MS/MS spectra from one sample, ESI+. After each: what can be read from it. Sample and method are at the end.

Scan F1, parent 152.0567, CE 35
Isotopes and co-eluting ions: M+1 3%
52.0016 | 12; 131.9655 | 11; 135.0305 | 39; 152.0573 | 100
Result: The ion is C5H6N5O+. (p = 1.00). tR 146 s.
Peak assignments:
  152.0573: C5H6N5O+ (precursor)
  135.0305: C5H3N4O+

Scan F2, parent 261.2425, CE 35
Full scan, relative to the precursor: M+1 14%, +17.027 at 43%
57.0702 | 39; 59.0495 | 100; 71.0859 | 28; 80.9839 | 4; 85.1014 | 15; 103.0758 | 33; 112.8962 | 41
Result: Likely formula C15H32O3 ([M+H]+, ion C15H33O3+). (p = 0.97). tR 147 s.
Peak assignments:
  103.0758: C5H11O2+
  85.1014: C6H13+
  71.0859: C5H11+
  59.0495: C3H7O+
  57.0702: C4H9+
Structure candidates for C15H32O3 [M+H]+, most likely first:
  1-[2-(2-methoxyethoxy)ethoxy]decane, CCCCCCCCCCOCCOCCOC 0.45
  not listed 0.55

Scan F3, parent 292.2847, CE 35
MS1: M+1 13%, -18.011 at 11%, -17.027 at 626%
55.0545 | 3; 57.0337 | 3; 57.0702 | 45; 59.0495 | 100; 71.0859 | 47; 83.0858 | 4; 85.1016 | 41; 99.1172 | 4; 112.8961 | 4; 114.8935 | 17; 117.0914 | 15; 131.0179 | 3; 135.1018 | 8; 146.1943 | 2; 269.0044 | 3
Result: Likely formula C16H34O3 ([M+NH4]+, ion C16H38NO3+). (p = 0.95). tR 147 s.
Peak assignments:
  135.1018: C6H15O3+
  117.0914: C6H13O2+
  85.1016: C6H13+
  71.0859: C5H11+
  59.0495: C3H7O+
  57.0702: C4H9+

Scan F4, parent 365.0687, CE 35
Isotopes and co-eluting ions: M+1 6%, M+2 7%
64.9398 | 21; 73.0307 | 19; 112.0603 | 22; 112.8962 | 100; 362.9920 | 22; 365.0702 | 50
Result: No annotation. tR 148 s.

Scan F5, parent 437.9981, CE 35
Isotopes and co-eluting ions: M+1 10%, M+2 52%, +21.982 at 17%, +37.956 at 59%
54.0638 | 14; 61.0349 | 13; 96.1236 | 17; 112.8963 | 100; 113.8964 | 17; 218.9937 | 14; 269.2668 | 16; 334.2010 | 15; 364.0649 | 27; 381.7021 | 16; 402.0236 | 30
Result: Unknown. tR 148 s.

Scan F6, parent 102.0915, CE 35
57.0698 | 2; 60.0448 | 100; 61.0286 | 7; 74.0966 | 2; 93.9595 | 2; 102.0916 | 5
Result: The ion is C5H12NO+. (p = 1.00). tR 148 s.
Peak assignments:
  102.0916: C5H12NO+ (precursor)
  60.0448: C2H6NO+

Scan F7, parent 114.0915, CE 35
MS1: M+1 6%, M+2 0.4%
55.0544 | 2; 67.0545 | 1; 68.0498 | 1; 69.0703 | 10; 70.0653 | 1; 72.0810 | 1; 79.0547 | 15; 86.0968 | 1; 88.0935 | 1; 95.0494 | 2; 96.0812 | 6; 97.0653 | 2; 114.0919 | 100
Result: The ion is C6H12NO+. (p = 1.00). tR 148 s.
Peak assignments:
  114.0919: C6H12NO+ (precursor)
  97.0653: C6H9O+
  96.0812: C6H10N+
  86.0968: C5H12N+
  79.0547: C6H7+
  72.0810: C4H10N+
  70.0653: C4H8N+
  69.0703: C5H9+
  68.0498: C4H6N+
  67.0545: C5H7+
  55.0544: C4H7+

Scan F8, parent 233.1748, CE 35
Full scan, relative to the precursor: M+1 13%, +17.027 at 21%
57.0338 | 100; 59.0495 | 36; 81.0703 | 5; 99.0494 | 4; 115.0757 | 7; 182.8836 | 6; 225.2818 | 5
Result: The ion is C12H25O4+. (p = 0.98). tR 148 s.
Peak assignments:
  115.0757: C6H11O2+
  81.0703: C6H9+
  59.0495: C3H7O+
  57.0338: C3H5O+
Structure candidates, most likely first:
  C=CCOCC(C)OCC(C)OCC(C)O as [M+H]+ 0.05
  Tetrapropylene glycol, CC(O)COC(C)COC(C)COC(C)CO as [M+H-H2O]+ 0.05
  not listed 0.90

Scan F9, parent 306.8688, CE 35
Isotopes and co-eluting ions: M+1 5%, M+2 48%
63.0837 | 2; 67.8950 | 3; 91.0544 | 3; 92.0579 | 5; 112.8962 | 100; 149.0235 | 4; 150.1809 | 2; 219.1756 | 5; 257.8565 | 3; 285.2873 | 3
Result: Unknown. tR 149 s.

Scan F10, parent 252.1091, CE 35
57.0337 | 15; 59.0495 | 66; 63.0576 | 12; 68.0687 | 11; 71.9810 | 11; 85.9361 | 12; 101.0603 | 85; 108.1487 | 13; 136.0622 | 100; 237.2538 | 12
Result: Likely formula C10H13N5O3 ([M+H]+, ion C10H14N5O3+). (p = 0.95). tR 149 s.
Peak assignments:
  136.0622: C5H6N5+
  101.0603: C5H9O2+
  59.0495: C3H7O+
  57.0337: C3H5O+
Structure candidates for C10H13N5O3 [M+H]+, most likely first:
  Deoxyadenosine, Nc1ncnc2c1ncn2C1CC(O)C(CO)O1 0.24
  cordycepin, Nc1ncnc2c1ncn2C1OC(CO)CC1O 0.08
  5'-deoxyadenosine, CC1OC(n2cnc3c(N)ncnc32)C(O)C1O 0.04
  not listed 0.64

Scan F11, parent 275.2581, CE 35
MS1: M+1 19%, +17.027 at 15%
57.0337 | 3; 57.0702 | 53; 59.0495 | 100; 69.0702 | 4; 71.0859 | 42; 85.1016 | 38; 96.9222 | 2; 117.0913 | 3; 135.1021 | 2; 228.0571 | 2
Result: Likely formula C16H34O3 ([M+H]+, ion C16H35O3+). (p = 0.99). tR 150 s.
Peak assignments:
  85.1016: C6H13+
  71.0859: C5H11+
  59.0495: C3H7O+
  57.0702: C4H9+
Structure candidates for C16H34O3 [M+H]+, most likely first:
  1-(1-decoxypropan-2-yloxy)propan-2-ol, CCCCCCCCCCOCC(C)OCC(C)O 0.11
  CC(C)CCCC(C)CCOCC(C)OCC(C)O (in silico) 0.08
  not listed 0.81

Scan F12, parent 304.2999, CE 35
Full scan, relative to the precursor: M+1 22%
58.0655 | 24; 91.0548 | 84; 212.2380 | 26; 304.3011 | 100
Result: [M]+ of C21H38N: Benzododecinium, CCCCCCCCCCCC[N+](C)(C)Cc1ccccc1, or an isomer much like it. Class: Benzene and substituted derivatives. (p = 0.97). tR 150 s.
Peak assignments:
  304.3011: C21H38N+ (precursor)
  212.2380: C14H30N+
  91.0548: C7H7+
  58.0655: C3H8N+
Structure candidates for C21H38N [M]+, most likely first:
  Benzododecinium, CCCCCCCCCCCC[N+](C)(C)Cc1ccccc1 0.97
  not listed 0.03

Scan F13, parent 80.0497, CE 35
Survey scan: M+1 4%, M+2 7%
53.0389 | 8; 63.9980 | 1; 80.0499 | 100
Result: The ion is C5H6N+. May be an in-source fragment. (p = 0.98). tR 150 s.
Peak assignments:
  80.0499: C5H6N+ (precursor)
  53.0389: C4H5+

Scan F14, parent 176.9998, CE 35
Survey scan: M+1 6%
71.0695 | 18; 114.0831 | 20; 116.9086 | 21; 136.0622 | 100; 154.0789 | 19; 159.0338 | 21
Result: No annotation. tR 151 s.

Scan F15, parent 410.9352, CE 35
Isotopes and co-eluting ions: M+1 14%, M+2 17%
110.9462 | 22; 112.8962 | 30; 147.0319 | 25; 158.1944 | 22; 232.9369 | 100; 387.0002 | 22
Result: Not annotated. tR 151 s.

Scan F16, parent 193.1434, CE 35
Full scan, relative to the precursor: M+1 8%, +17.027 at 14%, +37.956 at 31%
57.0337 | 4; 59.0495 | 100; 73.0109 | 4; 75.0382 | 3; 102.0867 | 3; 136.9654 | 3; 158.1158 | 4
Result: The ion is C9H21O4+. (p = 0.91). tR 151 s.
Peak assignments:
  59.0495: C3H7O+
Structure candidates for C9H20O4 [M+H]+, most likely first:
  2-[2-(2-hydroxypropoxy)propoxy]propan-1-ol, CC(O)COC(C)COC(C)CO 0.20
  CC(CO)OCCCOCCCO (in silico) 0.04
  CCOCCC(OCC)OCCO (in silico) 0.03
  not listed 0.73

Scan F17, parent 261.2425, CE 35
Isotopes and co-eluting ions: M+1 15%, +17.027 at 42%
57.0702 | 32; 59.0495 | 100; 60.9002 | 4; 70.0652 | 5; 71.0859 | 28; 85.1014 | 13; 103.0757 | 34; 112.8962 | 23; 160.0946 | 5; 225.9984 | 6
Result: Likely formula C15H32O3 ([M+H]+, ion C15H33O3+). Class: Organooxygen compounds. (p = 0.97). tR 152 s.
Peak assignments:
  103.0757: C5H11O2+
  85.1014: C6H13+
  71.0859: C5H11+
  59.0495: C3H7O+
  57.0702: C4H9+
Structure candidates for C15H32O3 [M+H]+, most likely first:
  1-[2-(2-methoxyethoxy)ethoxy]decane, CCCCCCCCCCOCCOCCOC 0.45
  not listed 0.55

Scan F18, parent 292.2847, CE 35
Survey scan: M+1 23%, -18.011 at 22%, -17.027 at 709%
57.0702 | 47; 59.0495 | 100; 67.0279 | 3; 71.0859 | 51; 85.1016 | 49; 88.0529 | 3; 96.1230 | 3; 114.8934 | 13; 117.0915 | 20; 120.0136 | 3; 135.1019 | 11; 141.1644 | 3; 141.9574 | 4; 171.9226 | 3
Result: Likely formula C16H34O3 ([M+NH4]+, ion C16H38NO3+). (p = 0.95). tR 153 s.
Peak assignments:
  135.1019: C6H15O3+
  117.0915: C6H13O2+
  85.1016: C6H13+
  71.0859: C5H11+
  59.0495: C3H7O+
  57.0702: C4H9+

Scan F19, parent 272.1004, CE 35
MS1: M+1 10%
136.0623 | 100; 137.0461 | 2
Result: No annotation. tR 153 s.

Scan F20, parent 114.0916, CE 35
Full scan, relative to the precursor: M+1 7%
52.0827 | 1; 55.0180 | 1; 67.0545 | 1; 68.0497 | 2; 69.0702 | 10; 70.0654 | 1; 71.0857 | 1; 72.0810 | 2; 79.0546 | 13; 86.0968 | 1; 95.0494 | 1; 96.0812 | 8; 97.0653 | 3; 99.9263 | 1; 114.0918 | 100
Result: The ion is C6H12NO+. (p = 1.00). tR 153 s.
Peak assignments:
  114.0918: C6H12NO+ (precursor)
  97.0653: C6H9O+
  96.0812: C6H10N+
  86.0968: C5H12N+
  79.0546: C6H7+
  72.0810: C4H10N+
  71.0857: C5H11+
  70.0654: C4H8N+
  69.0702: C5H9+
  68.0497: C4H6N+
  67.0545: C5H7+
  55.0180: C3H3O+

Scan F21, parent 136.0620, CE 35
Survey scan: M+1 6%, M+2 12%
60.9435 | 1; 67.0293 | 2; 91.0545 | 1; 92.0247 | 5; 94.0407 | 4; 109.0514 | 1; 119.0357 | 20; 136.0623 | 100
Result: Neutral formula C5H5N5 ([M+H]+); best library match Adenine, SMILES c1nc2c(N)ncnc2[nH]1. Possibly an in-source product of F19. tR 153 s.
Peak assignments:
  136.0623: C5H6N5+ (precursor)
  119.0357: C5H3N4+
  109.0514: C4H5N4+
  94.0407: C4H4N3+
  92.0247: C4H2N3+
  67.0293: C3H3N2+

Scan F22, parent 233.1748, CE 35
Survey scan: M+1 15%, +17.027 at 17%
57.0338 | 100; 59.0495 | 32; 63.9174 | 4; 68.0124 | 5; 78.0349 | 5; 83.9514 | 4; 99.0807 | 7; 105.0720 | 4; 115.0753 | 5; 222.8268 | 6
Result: The ion is C12H25O4+. (p = 0.99). tR 154 s.
Peak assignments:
  115.0753: C6H11O2+
  99.0807: C6H11O+
  59.0495: C3H7O+
  57.0338: C3H5O+
Structure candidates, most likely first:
  C=CCOCC(C)OCC(C)OCC(C)O as [M+H]+ 0.15
  Tetrapropylene glycol, CC(O)COC(C)COC(C)COC(C)CO as [M+H-H2O]+ 0.05
  not listed 0.80

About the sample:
Species: Vibrio cholerae
Acquired on: Thermo Fusion Orbitrap
Material: bacterial cells
Genotype: wild type
Method: hilic pos
Strain: N16961 background
Run details: sample source: Bacterial origin
Data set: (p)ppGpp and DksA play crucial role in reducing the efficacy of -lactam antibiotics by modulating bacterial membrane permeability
